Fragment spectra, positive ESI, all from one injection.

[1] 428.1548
strong (>30%): 127.0391 [C6H7O3+] 109.0286 [C6H5O2+] 229.0706 [C10H13O6+]
medium (5-30%): 393.1200 169.0497 [C8H9O4+] 375.1086 [C19H19O8+ loss of 2 H2O + NH3] 289.0919 [C12H17O8+] 411.1339 81.0338 [C5H5O+] 347.1142 329.1029 [C18H17O6+ loss of CH9NO4] 187.0603 [C8H11O5+] 365.1270 97.0285 [C5H5O2+] 301.1081 [C17H17O5+] 99.0442 [C5H7O2+] 357.0964 [C19H17O7+ loss of H9NO3] 375.1457
weak (<5%): 85.0285 [C4H5O2+] 393.0811 103.0391 [C4H7O3+] 428.1517 [precursor] 287.0924 347.0771 311.0924 319.1194 357.1329 283.0972
Annotation: C19H26NO10+; most likely C19H22O10 as [M+NH4]+. No structure assigned. (p = 0.91). RT = 145 s

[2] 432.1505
strong (>30%): 379.1021 [C18H19O9+ loss of 2 H2O + NH3] 397.1126 [C18H21O10+ loss of H2O + NH3] 351.1077 [C17H19O8+ loss of CH7NO3] 333.0967 [C17H17O7+ loss of CH9NO4] 361.0916 [C18H17O8+ loss of H9NO3] 305.1019 [C16H17O6+] 287.0912 [C16H15O5+] 379.1408 415.1227 [C18H23O11+ loss of NH3]
medium (5-30%): 361.1292 369.1184 [C17H21O9+ loss of CH5NO2] 333.1337 432.1566 315.0894 245.0811 315.1227 243.1024 [C15H15O3+] 289.1064 [C16H17O5+] 319.0815 [C16H15O7+] 263.0918 [C14H15O5+] 291.0862 [C15H15O6+] 259.0967 [C15H15O4+] 261.1110 273.0760 [C15H13O5+] 323.1132 [C16H19O7+] 229.0858 [C14H13O3+] 337.0919 [C16H17O8+ loss of C2H9NO3] 397.1530
Annotation: C18H26NO11+; most likely C18H22O11 as [M+NH4]+. No structure assigned. (p = 0.90). RT = 146 s

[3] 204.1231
strong (>30%): 126.0915 154.0864 [C8H12NO2+ loss of CH6O2] 204.1228 [precursor]
medium (5-30%): 169.0861 [C9H13O3+ loss of H2O + NH3] 129.0910 [C7H13O2+ loss of C2H5NO2] 141.0911 [C8H13O2+ loss of CH5NO2] 158.1177 [C8H16NO2+ loss of CH2O2] 88.0758 97.0649 [C6H9O+] 109.0649 [C7H9O+ loss of C2H9NO3] 127.0755 [C7H11O2+ loss of C2H7NO2] 81.0701 [C6H9+] 130.0864 99.0806 [C6H11O+] 83.0494 [C5H7O+] 172.0968 [C8H14NO3+ loss of CH4O] 128.1071 112.0394 115.0391 [C5H7O3+ loss of C4H11NO] 111.0680 187.0971 [C9H15O4+ loss of NH3] 112.0758 186.1131 [C9H16NO3+ loss of H2O] 144.0658 115.0755 [C6H11O2+ loss of C3H7NO2] 123.0805 [C8H11O+ loss of CH7NO3] 151.0757 [C9H11O2+ loss of 2 H2O + NH3] 172.1335
Annotation: The ion is C9H18NO4+. (p = 1.00). RT = 141 s

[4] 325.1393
strong (>30%): 325.1401 [precursor] 307.1290 [C15H19N2O5+ loss of H2O]
medium (5-30%): 308.1148 279.1342 [C14H19N2O4+ loss of CH2O2] 289.1169 262.1070 [C14H16NO4+ loss of CH5NO2] 307.0920 290.1030 [C15H16NO5+ loss of H2O + NH3] 293.1135 [C14H17N2O5+ loss of CH4O] 280.1191 [C14H18NO5+ loss of CH3NO] 261.1225 124.0757 [C7H10NO+] 140.0706 [C7H10NO2+] 265.1179 [C13H17N2O4+ loss of C2H4O2] 307.1660 218.1177 [C13H16NO2+] 220.0972 [C12H14NO3+] 263.1379
weak (<5%): 247.1081 [C13H15N2O3+ loss of C2H6O3] 110.0602 [C6H8NO+] 234.1125 [C13H16NO3+ loss of C2H5NO3] 308.1542 246.1121 [C14H16NO3+ loss of CH5NO3] 138.0549 [C7H8NO2+] 173.0962 [C12H13O+] 244.0972 [C14H14NO3+ loss of CH7NO3] 192.1021 [C11H14NO2+] 176.1069 [C11H14NO+]
Annotation: The ion is C15H21N2O6+. (p = 0.99). RT = 139 s

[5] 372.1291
strong (>30%): 215.0911 [C10H15O5+] 337.1293 337.0928 [C16H17O8+ loss of H2O + NH3] 319.1182 355.1044 97.0285 [C5H5O2+] 233.1015 [C10H17O6+] 319.0817 [C16H15O7+ loss of 2 H2O + NH3] 291.0872 [C15H15O6+ loss of CH7NO3] 309.0978 [C15H17O7+ loss of CH5NO2] 355.1413 273.1123 291.1230 301.1073
medium (5-30%): 354.1133 127.0392 [C6H7O3+] 245.1180 [C15H17O3+] 81.0337 [C5H5O+] 273.0765 [C15H13O5+ loss of CH9NO4] 245.0804 [C14H13O4+] 227.1071 [C15H15O2+] 263.0906 217.0855 [C13H13O3+] 309.1347 231.1012 [C14H15O3+] 255.1014 201.0912 [C13H13O2+] 336.1094
Annotation: The ion is C16H22NO9+. (p = 0.98). RT = 146 s

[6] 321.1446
strong (>30%): 321.1460 [precursor]
medium (5-30%): 303.1352 [C16H19N2O4+ loss of H2O] 303.0978
weak (<5%): 275.1389 [C15H19N2O3+ loss of CH2O2] 275.1038 [C14H15N2O4+ loss of C2H6O] 304.1235 259.1449 [C15H19N2O2+ loss of CH2O3] 289.1192 [C15H17N2O4+ loss of CH4O] 277.1562 285.1237 [C16H17N2O3+ loss of 2 H2O] 110.0601 [C6H8NO+] 303.1720 261.1233 [C14H17N2O3+ loss of C2H4O2] 259.1079 [C14H15N2O3+ loss of C2H6O2] 277.1189 [C14H17N2O4+ loss of C2H4O] 276.1295 214.0854 285.0873 231.1126 [C13H15N2O2+ loss of C3H6O3] 286.1029 258.1114 232.0969 [C13H14NO3+ loss of C3H7NO2] 260.1273 247.1080 [C13H15N2O3+ loss of C3H6O2] 95.0491 [C6H7O+] 230.0816 [C13H12NO3+ loss of C3H9NO2] 124.0758 [C7H10NO+] 138.0916 [C8H12NO+]
Annotation: The ion is C16H21N2O5+. (p = 0.98). RT = 133 s

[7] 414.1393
strong (>30%): 127.0391 [C6H7O3+] 257.1021 [C12H17O6+] 275.1128 [C12H19O7+] 109.0285 [C6H5O2+] 187.0603 [C8H11O5+]
medium (5-30%): 169.0497 [C8H9O4+] 215.0910 [C10H15O5+] 81.0337 [C5H5O+] 379.1048 397.1093 103.0391 [C4H7O3+] 361.0928 [C18H17O8+ loss of 2 H2O + NH3] 333.0982 97.0285 [C5H5O2+] 351.1073 [C17H19O8+ loss of CH5NO2] 361.1304 315.1240 99.0441 [C5H7O2+] 379.1460 315.0869 [C17H15O6+ loss of CH9NO4] 85.0285 [C4H5O2+] 287.0922 [C16H15O5+] 343.1187 197.0809 [C10H13O4+]
weak (<5%): 101.0598 [C5H9O2+] 333.1346 397.1578 271.0965
Annotation: The ion is C18H24NO10+. (p = 0.96). RT = 137 s

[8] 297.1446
strong (>30%): 297.1457 [precursor]
medium (5-30%): 279.1345 [C14H19N2O4+ loss of H2O] 280.1198 279.0980 188.1071 [C12H14NO+] 261.1229 [C14H17N2O3+ loss of 2 H2O] 233.1313 124.0758 [C7H10NO+] 216.1020 [C13H14NO2+ loss of CH7NO3] 262.1079 [C14H16NO4+ loss of H2O + NH3] 234.1126 [C13H16NO3+ loss of CH5NO2] 235.1102 237.1241 [C12H17N2O3+ loss of C2H4O2] 251.1385 [C13H19N2O3+ loss of CH2O2] 110.0602 [C6H8NO+] 251.1057 190.1228 [C12H16NO+]
weak (<5%): 252.1221 265.1187 [C13H17N2O4+ loss of CH4O] 280.0823 252.0850 253.1185 [C12H17N2O4+ loss of C2H4O] 192.1017 [C11H14NO2+] 145.1012 [C11H13+] 234.0770 [C12H12NO4+ loss of C2H9NO] 173.0958 [C12H13O+] 235.1437 [C13H19N2O2+ loss of CH2O3] 163.0757 [C10H11O2+]
Annotation: The ion is C14H21N2O5+. (p = 0.99). RT = 139 s

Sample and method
Source given for the study: Ocean Environmental Samples
Mass spectrometer: Q Exactive
Method: Q Exactive LC-MS
Dataset: 220420 PlumesBlooms EnvMetabOrbi
Keywords: Ocean
Accession: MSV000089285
